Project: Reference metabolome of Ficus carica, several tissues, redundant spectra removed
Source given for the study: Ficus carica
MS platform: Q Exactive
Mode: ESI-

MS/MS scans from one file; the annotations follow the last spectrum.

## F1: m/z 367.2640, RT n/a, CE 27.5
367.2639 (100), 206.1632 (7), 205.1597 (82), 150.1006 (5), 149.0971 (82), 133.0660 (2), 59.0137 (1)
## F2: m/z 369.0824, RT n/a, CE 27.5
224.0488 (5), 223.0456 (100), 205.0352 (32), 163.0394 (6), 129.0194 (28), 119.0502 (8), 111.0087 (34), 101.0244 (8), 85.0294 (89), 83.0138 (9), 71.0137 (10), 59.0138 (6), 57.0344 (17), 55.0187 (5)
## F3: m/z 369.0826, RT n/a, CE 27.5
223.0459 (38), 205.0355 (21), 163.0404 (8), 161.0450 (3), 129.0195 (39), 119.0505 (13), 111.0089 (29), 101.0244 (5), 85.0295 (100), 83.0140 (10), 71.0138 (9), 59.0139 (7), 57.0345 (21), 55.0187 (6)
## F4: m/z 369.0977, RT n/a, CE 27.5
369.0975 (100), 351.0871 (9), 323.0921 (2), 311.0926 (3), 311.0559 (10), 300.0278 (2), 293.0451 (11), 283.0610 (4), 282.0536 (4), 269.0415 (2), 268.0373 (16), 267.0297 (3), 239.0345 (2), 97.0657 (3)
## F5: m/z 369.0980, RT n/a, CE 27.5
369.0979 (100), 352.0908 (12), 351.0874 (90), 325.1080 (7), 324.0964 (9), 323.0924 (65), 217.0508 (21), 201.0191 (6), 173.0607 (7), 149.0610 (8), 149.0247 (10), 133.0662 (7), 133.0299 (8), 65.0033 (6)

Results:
F1 (367.2640): C25H35O2-; most likely C25H36O2 as [M-H]-. No structure assigned. Likely class: Benzene and substituted derivatives.
Candidates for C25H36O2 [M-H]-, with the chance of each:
- CC(C)(C)CC(C)(C)c1ccc(O)c(Cc2cc(C(C)(C)C)ccc2O)c1 (in silico), p=18%
- CC(C)(C)c1cc(Cc2cccc(C(C)(C)C)c2O)c(O)c(C(C)(C)C)c1, p=4%
- CC(C)(C)c1ccc(O)c(Cc2cc(C(C)(C)C)cc(C(C)(C)C)c2O)c1 (in silico), p=3%
- other, p=75%
F2 (369.0824): C16H17O10-; most likely C16H18O10 as [M-H]-. No structure assigned.
Candidates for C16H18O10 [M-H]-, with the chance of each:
- COC(C(O)C(=O)O)C(O)C(OC(=O)C=Cc1ccc(O)cc1)C(=O)O (in silico), p=9%
- COC(C(OC(=O)C=Cc1ccc(O)cc1)C(=O)O)C(O)C(O)C(=O)O (in silico), p=4%
- other, p=87%
F3 (369.0826): C16H17O10-; most likely C16H18O10 as [M-H]-. No structure assigned.
Candidates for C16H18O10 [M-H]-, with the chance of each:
- COC(C(O)C(=O)O)C(O)C(OC(=O)C=Cc1ccc(O)cc1)C(=O)O (in silico), p=9%
- COC(C(OC(=O)C=Cc1ccc(O)cc1)C(=O)O)C(O)C(O)C(=O)O (in silico), p=4%
- other, p=87%
F4 (369.0977): Ion formula C20H17O7-; adduct and structure open.
F5 (369.0980): Ion formula C20H17O7-; adduct and structure open.
